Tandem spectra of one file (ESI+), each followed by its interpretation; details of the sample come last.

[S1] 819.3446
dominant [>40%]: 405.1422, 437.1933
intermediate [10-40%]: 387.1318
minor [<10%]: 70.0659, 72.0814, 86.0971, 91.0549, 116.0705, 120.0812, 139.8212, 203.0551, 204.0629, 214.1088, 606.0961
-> Unassigned. RT = 673 s

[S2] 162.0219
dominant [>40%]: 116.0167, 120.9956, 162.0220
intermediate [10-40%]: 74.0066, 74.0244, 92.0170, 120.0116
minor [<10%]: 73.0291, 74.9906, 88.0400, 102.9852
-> Ion formula C5H8NO3S+; adduct and structure open. Class: Carboxylic acids and derivatives. RT = 675 s.
Peaks:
- 73.0291: C3H5O2+ loss of C2H3NOS
- 74.0066: C2H4NS+ loss of C3H4O3
- 74.0244: C2H4NO2+ loss of C3H4OS
- 74.9906: C2H3OS+ loss of C3H5NO2
- 92.0170: C2H6NOS+ loss of C3H2O2
- 102.9852: C3H3O2S+ loss of C2H5NO
- 116.0167: C4H6NOS+ loss of CH2O2
- 120.0116: C3H6NO2S+ loss of C2H2O
- 120.9956: C3H5O3S+ loss of C2H3N
- 162.0220: C5H8NO3S+ precursor

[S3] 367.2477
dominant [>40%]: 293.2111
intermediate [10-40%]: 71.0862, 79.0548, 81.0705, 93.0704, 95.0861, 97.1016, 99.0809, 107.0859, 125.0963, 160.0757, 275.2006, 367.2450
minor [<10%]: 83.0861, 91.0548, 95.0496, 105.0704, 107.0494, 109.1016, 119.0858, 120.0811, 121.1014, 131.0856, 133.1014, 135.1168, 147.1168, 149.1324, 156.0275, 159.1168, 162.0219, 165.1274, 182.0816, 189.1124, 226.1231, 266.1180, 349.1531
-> Ion formula C21H35O5+; adduct and structure open. RT = 675 s.
Peaks:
- 71.0862: C5H11+
- 79.0548: C6H7+
- 81.0705: C6H9+
- 83.0861: C6H11+
- 91.0548: C7H7+
- 93.0704: C7H9+
- 95.0496: C6H7O+
- 95.0861: C7H11+
- 97.1016: C7H13+
- 99.0809: C6H11O+
- 105.0704: C8H9+
- 107.0494: C7H7O+
- 107.0859: C8H11+
- 109.1016: C8H13+
- 119.0858: C9H11+
- 121.1014: C9H13+
- 125.0963: C8H13O+
- 131.0856: C10H11+
- 133.1014: C10H13+
- 135.1168: C10H15+
- 147.1168: C11H15+
- 159.1168: C12H15+
- 165.1274: C11H17O+
- 189.1124: C9H17O4+
- 275.2006: C18H27O2+ loss of C3H8O3
- 293.2111: C18H29O3+ loss of C3H6O2
- 367.2450: C21H35O5+ precursor

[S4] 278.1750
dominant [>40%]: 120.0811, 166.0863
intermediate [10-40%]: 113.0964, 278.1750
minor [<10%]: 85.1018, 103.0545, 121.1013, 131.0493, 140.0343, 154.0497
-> C16H23NO3, seen as [M+H]+. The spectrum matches Phe-C7:0, CCCCCCC(=O)NC(Cc1ccccc1)C(=O)O (MSI level 2). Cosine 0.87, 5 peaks. RT = 676 s.
Peaks:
- 85.1018: C6H13+
- 103.0545: C8H7+
- 113.0964: C7H13O+ (*C(=O)CCCCCC)
- 120.0811: C8H10N+ phenylalanine immonium
- 131.0493: C9H7O+
- 166.0863: C9H12NO2+ (*NC(Cc1ccccc1)C(=O)O)
- 278.1750: C16H24NO3+ precursor

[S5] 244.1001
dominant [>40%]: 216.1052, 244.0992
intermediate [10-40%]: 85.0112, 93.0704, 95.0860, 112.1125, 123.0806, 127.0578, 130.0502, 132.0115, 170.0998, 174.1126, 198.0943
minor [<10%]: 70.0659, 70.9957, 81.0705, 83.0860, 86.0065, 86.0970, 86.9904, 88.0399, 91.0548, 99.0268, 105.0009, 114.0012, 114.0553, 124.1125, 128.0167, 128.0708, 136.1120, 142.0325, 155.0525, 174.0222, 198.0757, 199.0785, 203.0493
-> Best ion formula, uncertain: C11H18NO3S+. RT = 676 s.
Peaks:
- 70.0659: C4H8N+
- 70.9957: C3H3S+
- 81.0705: C6H9+
- 83.0860: C6H11+
- 85.0112: C4H5S+
- 86.0065: C3H4NS+
- 86.0970: C5H12N+
- 86.9904: C3H3OS+
- 88.0399: C3H6NO2+
- 91.0548: C7H7+
- 93.0704: C7H9+
- 95.0860: C7H11+
- 99.0268: C5H7S+
- 105.0009: C3H5O2S+
- 112.1125: C7H14N+
- 114.0012: C4H4NOS+
- 114.0553: C5H8NO2+
- 123.0806: C8H11O+
- 124.1125: C8H14N+
- 127.0578: C7H11S+
- 128.0167: C5H6NOS+
- 128.0708: C6H10NO2+
- 130.0502: C5H8NO3+
- 132.0115: C4H6NO2S+
- 136.1120: C9H14N+
- 142.0325: C6H8NOS+
- 155.0525: C8H11OS+ loss of C3H7NO2
- 170.0998: C9H16NS+ loss of C2H2O3
- 174.0222: C6H8NO3S+ loss of C5H10
- 174.1126: C8H16NO3+ loss of C3H2S
- 198.0943: C10H16NOS+ loss of CH2O2
- 199.0785: C10H15O2S+ loss of CH3NO
- 216.1052: C10H18NO2S+ loss of CO
- 244.0992: C11H18NO3S+ precursor

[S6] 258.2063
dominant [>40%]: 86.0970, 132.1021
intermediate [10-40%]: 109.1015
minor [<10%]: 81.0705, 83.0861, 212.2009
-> Ion C14H28NO3+, likely [M+H]+ of C14H27NO3; structure open. Class: Carboxylic acids and derivatives. RT = 683 s.
Structure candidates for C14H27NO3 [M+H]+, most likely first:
- Leu-C8:0, CCCCCCCC(=O)NC(CC(C)C)C(=O)O (30%)
- 2-(octanoylamino)hexanoic acid, CCCCCCCC(=O)NC(CCCC)C(=O)O (11%)
- something else (59%)
Peaks:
- 86.0970: C5H12N+
- 109.1015: C8H13+
- 132.1021: C6H14NO2+

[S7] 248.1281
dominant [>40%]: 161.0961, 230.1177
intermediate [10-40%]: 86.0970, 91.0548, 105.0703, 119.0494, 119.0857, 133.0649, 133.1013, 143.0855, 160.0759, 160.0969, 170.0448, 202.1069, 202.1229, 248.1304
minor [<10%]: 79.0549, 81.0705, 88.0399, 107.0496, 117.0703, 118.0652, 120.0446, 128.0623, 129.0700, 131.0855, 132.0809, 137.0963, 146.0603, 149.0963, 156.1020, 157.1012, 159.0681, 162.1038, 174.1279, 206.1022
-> Ion C14H18NO3+, likely [M+H]+ of C14H17NO3; structure open. RT = 683 s.
Peaks:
- 79.0549: C6H7+
- 81.0705: C6H9+
- 86.0970: C5H12N+
- 88.0399: C3H6NO2+
- 91.0548: C7H7+
- 105.0703: C8H9+
- 107.0496: C7H7O+
- 117.0703: C9H9+
- 118.0652: C8H8N+
- 119.0494: C8H7O+
- 119.0857: C9H11+
- 120.0446: C7H6NO+
- 131.0855: C10H11+
- 132.0809: C9H10N+
- 133.0649: C9H9O+
- 133.1013: C10H13+
- 137.0963: C9H13O+
- 143.0855: C11H11+
- 146.0603: C9H8NO+
- 149.0963: C10H13O+ loss of C4H5NO2
- 156.1020: C8H14NO2+ loss of C6H4O
- 160.0759: C10H10NO+ loss of C4H8O2
- 160.0969: C7H14NO3+ loss of C7H4
- 161.0961: C11H13O+ loss of C3H5NO2
- 174.1279: C12H16N+ loss of C2H2O3
- 202.1229: C13H16NO+ loss of CH2O2
- 230.1177: C14H16NO2+ loss of H2O
- 248.1304: C14H18NO3+ precursor

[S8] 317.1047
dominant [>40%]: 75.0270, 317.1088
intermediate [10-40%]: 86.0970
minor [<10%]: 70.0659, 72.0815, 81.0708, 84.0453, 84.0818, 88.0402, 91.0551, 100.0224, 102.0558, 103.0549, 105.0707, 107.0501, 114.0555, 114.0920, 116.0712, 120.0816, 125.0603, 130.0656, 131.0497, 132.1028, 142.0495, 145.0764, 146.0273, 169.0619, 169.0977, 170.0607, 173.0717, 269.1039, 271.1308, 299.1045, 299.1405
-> Not annotated. RT = 684 s

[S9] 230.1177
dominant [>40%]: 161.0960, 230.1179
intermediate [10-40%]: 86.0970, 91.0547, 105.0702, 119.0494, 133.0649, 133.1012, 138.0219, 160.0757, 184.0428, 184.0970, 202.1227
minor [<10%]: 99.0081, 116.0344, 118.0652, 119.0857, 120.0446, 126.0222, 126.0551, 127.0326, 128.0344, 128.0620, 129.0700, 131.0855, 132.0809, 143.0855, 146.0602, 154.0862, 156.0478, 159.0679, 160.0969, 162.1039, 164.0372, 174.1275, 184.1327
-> Ion formula C14H16NO2+; adduct and structure open. This ion alone may not settle the call. RT = 685 s.
Peaks:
- 91.0547: C7H7+
- 105.0702: C8H9+
- 118.0652: C8H8N+
- 119.0494: C8H7O+
- 119.0857: C9H11+
- 120.0446: C7H6NO+
- 126.0551: C6H8NO2+
- 129.0700: C10H9+
- 131.0855: C10H11+ loss of C4H5NO2
- 132.0809: C9H10N+ loss of C5H6O2
- 133.0649: C9H9O+ loss of C5H7NO
- 133.1012: C10H13+ loss of C4H3NO2
- 143.0855: C11H11+ loss of C3H5NO2
- 146.0602: C9H8NO+ loss of C5H8O
- 154.0862: C8H12NO2+ loss of C6H4
- 159.0679: C10H9NO+•
- 160.0757: C10H10NO+ loss of C4H6O
- 161.0960: C11H13O+ loss of C3H3NO
- 162.1039: C11H14O+•
- 174.1275: C12H16N+ loss of C2O2
- 202.1227: C13H16NO+ loss of CO
- 230.1179: C14H16NO2+ precursor

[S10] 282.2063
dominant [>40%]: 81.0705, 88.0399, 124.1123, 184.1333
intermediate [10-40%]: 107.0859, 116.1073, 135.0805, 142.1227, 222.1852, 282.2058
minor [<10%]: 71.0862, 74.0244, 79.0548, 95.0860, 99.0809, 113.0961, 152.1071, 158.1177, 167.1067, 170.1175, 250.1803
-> Ion C16H28NO3+, likely [M+H]+ of C16H27NO3; structure open. Class: Carboxylic acids and derivatives. RT = 687 s.
Peaks:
- 71.0862: C5H11+
- 74.0244: C2H4NO2+
- 79.0548: C6H7+
- 81.0705: C6H9+
- 88.0399: C3H6NO2+
- 99.0809: C6H11O+
- 107.0859: C8H11+
- 116.1073: C6H14NO+
- 124.1123: C8H14N+
- 135.0805: C9H11O+
- 142.1227: C8H16NO+
- 152.1071: C9H14NO+
- 167.1067: C10H15O2+
- 170.1175: C9H16NO2+
- 184.1333: C10H18NO2+ loss of C6H10O
- 222.1852: C14H24NO+ loss of C2H4O2
- 250.1803: C15H24NO2+ loss of CH4O
- 282.2058: C16H28NO3+ precursor

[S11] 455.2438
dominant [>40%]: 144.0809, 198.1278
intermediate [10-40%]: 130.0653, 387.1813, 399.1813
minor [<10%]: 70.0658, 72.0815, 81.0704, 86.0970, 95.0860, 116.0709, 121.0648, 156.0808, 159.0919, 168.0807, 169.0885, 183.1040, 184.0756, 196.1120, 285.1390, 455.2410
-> Ion C28H31N4O2+, likely [M+H]+ of C28H30N4O2; structure open. Class: Indoles and derivatives. RT = 704 s.
Structure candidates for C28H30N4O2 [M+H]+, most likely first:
- C=CC(C)(C)C12CC3C(=O)N4C(CC5(C)c6ccccc6NC45)C(=O)N3C1Nc1ccccc12 (in silico) (13%)
- CC(C)=CCC12CC3C(=O)N4C(CC5(C)c6ccccc6NC45)C(=O)N3C1Nc1ccccc12 (in silico) (5%)
- something else (82%)
Peaks:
- 70.0658: C4H8N+
- 86.0970: C5H12N+
- 130.0653: C9H8N+
- 144.0809: C10H10N+
- 156.0808: C11H10N+
- 184.0756: C12H10NO+
- 198.1278: C14H16N+
- 387.1813: C23H23N4O2+ loss of C5H8
- 399.1813: C24H23N4O2+ loss of C4H8
- 455.2410: C28H31N4O2+ precursor

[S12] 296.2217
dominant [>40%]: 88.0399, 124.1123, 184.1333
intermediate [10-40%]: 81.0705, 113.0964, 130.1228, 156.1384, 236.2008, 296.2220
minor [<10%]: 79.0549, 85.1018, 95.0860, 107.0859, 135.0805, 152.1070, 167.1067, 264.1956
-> Ion formula C17H30NO3+; adduct and structure open. Class: Carboxylic acids and derivatives. RT = 706 s.
Peaks:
- 79.0549: C6H7+
- 81.0705: C6H9+
- 85.1018: C6H13+
- 88.0399: C3H6NO2+
- 107.0859: C8H11+
- 113.0964: C7H13O+
- 124.1123: C8H14N+
- 130.1228: C7H16NO+
- 135.0805: C9H11O+
- 156.1384: C9H18NO+
- 167.1067: C10H15O2+
- 184.1333: C10H18NO2+
- 236.2008: C15H26NO+ loss of C2H4O2
- 264.1956: C16H26NO2+ loss of CH4O
- 296.2220: C17H30NO3+ precursor

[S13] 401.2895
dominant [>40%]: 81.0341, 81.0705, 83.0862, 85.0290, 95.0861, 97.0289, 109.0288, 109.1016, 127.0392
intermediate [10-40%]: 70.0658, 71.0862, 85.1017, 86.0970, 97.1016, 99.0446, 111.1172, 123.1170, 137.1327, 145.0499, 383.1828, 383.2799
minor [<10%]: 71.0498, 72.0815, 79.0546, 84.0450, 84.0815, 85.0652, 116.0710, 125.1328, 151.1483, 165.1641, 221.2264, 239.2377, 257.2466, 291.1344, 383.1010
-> Best formula C22H40O6 as [M+H]+; not identified further. RT = 710 s.
Peaks:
- 71.0498: C4H7O+
- 71.0862: C5H11+
- 79.0546: C6H7+
- 81.0341: C5H5O+
- 81.0705: C6H9+
- 83.0862: C6H11+
- 85.0290: C4H5O2+
- 85.0652: C5H9O+
- 85.1017: C6H13+
- 95.0861: C7H11+
- 97.0289: C5H5O2+
- 97.1016: C7H13+
- 99.0446: C5H7O2+
- 109.0288: C6H5O2+
- 109.1016: C8H13+
- 111.1172: C8H15+
- 123.1170: C9H15+
- 125.1328: C9H17+
- 127.0392: C6H7O3+
- 137.1327: C10H17+
- 145.0499: C6H9O4+
- 151.1483: C11H19+
- 165.1641: C12H21+
- 221.2264: C16H29+
- 239.2377: C16H31O+
- 383.2799: C22H39O5+ loss of H2O

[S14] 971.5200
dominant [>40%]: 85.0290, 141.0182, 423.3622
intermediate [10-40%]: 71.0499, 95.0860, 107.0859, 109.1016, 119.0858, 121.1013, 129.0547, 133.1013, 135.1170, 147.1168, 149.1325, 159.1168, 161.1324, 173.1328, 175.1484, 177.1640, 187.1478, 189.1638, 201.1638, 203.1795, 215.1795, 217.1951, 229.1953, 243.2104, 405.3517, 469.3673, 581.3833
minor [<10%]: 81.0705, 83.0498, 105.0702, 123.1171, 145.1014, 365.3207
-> Ion C49H79O19+, likely [M+H]+ of C49H78O19; structure open. RT = 711 s.
Peaks:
- 71.0499: C4H7O+
- 81.0705: C6H9+
- 83.0498: C5H7O+
- 85.0290: C4H5O2+
- 95.0860: C7H11+
- 105.0702: C8H9+
- 107.0859: C8H11+
- 109.1016: C8H13+
- 119.0858: C9H11+
- 121.1013: C9H13+
- 123.1171: C9H15+
- 129.0547: C6H9O3+
- 133.1013: C10H13+
- 135.1170: C10H15+
- 141.0182: C6H5O4+
- 145.1014: C11H13+
- 147.1168: C11H15+
- 149.1325: C11H17+
- 159.1168: C12H15+
- 161.1324: C12H17+
- 173.1328: C13H17+
- 175.1484: C13H19+
- 177.1640: C13H21+
- 187.1478: C14H19+
- 189.1638: C14H21+
- 201.1638: C15H21+
- 203.1795: C15H23+
- 215.1795: C16H23+
- 217.1951: C16H25+
- 229.1953: C17H25+
- 243.2104: C18H27+
- 365.3207: C27H41+
- 405.3517: C30H45+
- 423.3622: C30H47O+
- 469.3673: C31H49O3+
- 581.3833: C36H53O6+

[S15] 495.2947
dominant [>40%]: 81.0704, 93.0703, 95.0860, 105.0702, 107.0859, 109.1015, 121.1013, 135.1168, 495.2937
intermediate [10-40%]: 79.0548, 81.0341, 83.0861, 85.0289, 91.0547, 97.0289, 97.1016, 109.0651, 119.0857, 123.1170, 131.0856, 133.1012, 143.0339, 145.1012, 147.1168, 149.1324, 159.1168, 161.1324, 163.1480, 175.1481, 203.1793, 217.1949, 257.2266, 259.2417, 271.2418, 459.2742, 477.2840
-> Best ion formula, uncertain: C27H43O8+. RT = 717 s.
Peaks:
- 79.0548: C6H7+
- 81.0341: C5H5O+
- 81.0704: C6H9+
- 83.0861: C6H11+
- 85.0289: C4H5O2+
- 91.0547: C7H7+
- 93.0703: C7H9+
- 95.0860: C7H11+
- 97.0289: C5H5O2+
- 97.1016: C7H13+
- 105.0702: C8H9+
- 107.0859: C8H11+
- 109.0651: C7H9O+
- 109.1015: C8H13+
- 119.0857: C9H11+
- 121.1013: C9H13+
- 123.1170: C9H15+
- 131.0856: C10H11+
- 133.1012: C10H13+
- 135.1168: C10H15+
- 143.0339: C6H7O4+
- 145.1012: C11H13+
- 147.1168: C11H15+
- 149.1324: C11H17+
- 159.1168: C12H15+
- 161.1324: C12H17+
- 163.1480: C12H19+
- 175.1481: C13H19+
- 203.1793: C15H23+
- 217.1949: C16H25+
- 257.2266: C19H29+
- 259.2417: C19H31+
- 271.2418: C20H31+
- 459.2742: C27H39O6+ loss of 2 H2O
- 495.2937: C27H43O8+ precursor

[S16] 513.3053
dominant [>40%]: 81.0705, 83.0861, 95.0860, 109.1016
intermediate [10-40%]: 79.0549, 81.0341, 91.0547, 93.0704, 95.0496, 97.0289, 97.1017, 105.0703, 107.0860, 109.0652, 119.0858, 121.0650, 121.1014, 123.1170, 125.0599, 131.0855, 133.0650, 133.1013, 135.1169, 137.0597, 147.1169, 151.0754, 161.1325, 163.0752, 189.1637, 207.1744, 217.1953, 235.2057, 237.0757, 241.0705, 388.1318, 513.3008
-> Best ion formula, uncertain: C27H45O9+. RT = 718 s.
Peaks:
- 79.0549: C6H7+
- 81.0341: C5H5O+
- 81.0705: C6H9+
- 83.0861: C6H11+
- 91.0547: C7H7+
- 93.0704: C7H9+
- 95.0496: C6H7O+
- 95.0860: C7H11+
- 97.0289: C5H5O2+
- 97.1017: C7H13+
- 105.0703: C8H9+
- 107.0860: C8H11+
- 109.0652: C7H9O+
- 109.1016: C8H13+
- 119.0858: C9H11+
- 121.0650: C8H9O+
- 121.1014: C9H13+
- 123.1170: C9H15+
- 125.0599: C7H9O2+
- 131.0855: C10H11+
- 133.0650: C9H9O+
- 133.1013: C10H13+
- 135.1169: C10H15+
- 137.0597: C8H9O2+
- 147.1169: C11H15+
- 151.0754: C9H11O2+
- 161.1325: C12H17+
- 163.0752: C10H11O2+
- 189.1637: C14H21+
- 207.1744: C14H23O+
- 217.1953: C16H25+
- 235.2057: C16H27O+
- 237.0757: C12H13O5+
- 241.0705: C11H13O6+
- 513.3008: C27H45O9+ precursor

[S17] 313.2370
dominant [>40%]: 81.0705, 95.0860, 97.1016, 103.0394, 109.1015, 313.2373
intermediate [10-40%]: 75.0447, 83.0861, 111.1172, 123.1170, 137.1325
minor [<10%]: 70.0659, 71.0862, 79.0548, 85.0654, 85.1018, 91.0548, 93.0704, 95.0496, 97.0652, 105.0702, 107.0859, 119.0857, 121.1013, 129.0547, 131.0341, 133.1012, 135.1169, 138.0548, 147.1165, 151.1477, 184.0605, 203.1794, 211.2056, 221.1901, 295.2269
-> Ion formula C18H33O4+; adduct and structure open. RT = 720 s.
Peaks:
- 71.0862: C5H11+
- 75.0447: C3H7O2+
- 79.0548: C6H7+
- 81.0705: C6H9+
- 83.0861: C6H11+
- 85.1018: C6H13+
- 93.0704: C7H9+
- 95.0496: C6H7O+
- 95.0860: C7H11+
- 97.1016: C7H13+
- 103.0394: C4H7O3+
- 107.0859: C8H11+
- 109.1015: C8H13+
- 111.1172: C8H15+
- 119.0857: C9H11+
- 121.1013: C9H13+
- 123.1170: C9H15+
- 129.0547: C6H9O3+
- 133.1012: C10H13+
- 137.1325: C10H17+
- 147.1165: C11H15+
- 211.2056: C14H27O+
- 221.1901: C15H25O+ loss of C3H8O3
- 295.2269: C18H31O3+ loss of H2O
- 313.2373: C18H33O4+ precursor

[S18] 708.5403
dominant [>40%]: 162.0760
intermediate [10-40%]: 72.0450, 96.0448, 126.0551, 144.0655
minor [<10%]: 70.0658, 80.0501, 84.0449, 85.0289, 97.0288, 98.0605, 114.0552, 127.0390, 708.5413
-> Ion formula C41H74NO8+; adduct and structure open. Class: Prenol lipids. RT = 722 s.
Peaks:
- 72.0450: C3H6NO+
- 84.0449: C4H6NO+
- 96.0448: C5H6NO+
- 98.0605: C5H8NO+
- 126.0551: C6H8NO2+
- 144.0655: C6H10NO3+
- 162.0760: C6H12NO4+
- 708.5413: C41H74NO8+ precursor

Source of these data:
Source: Streptomyces cattleya
Acquired on: Q Exactive
Study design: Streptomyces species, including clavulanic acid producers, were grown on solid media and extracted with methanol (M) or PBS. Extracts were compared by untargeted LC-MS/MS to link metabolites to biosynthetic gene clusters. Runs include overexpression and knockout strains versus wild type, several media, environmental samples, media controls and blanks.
Medium: R5A
Genotype: wild type
Extract: methanol
Project: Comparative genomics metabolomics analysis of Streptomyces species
